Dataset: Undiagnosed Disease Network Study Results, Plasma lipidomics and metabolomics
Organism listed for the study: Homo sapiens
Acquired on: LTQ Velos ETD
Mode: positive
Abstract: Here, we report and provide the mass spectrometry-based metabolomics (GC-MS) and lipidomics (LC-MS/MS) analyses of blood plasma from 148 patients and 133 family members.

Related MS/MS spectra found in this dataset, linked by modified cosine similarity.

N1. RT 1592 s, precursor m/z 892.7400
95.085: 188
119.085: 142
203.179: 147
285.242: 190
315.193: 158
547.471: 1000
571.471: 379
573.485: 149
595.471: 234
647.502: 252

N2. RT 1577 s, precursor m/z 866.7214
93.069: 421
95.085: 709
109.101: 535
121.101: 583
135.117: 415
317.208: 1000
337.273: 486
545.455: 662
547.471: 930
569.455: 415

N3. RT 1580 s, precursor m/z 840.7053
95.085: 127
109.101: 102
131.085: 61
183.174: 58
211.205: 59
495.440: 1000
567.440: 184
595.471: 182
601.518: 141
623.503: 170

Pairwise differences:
N1 - N2: 26.019 (+C2H2)
N1 - N3: 52.035 (+C4H4)

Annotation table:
N2: Assigned ions: 547.471 C35H63O4+, 545.455 C35H61O4+, 121.101 C9H13+, 95.085 C7H11+. [M+NH4]+ of TG 52:7, C55H92O6 (rule-based lipid annotation).
N1: Best ion formula, uncertain: C57H98NO6+.
N3: Peaks explained: 567.440 C37H59O4+, 495.440 C31H59O4+. triacylglycerol; TG 50:6; C53H90O6; [M+NH4]+.
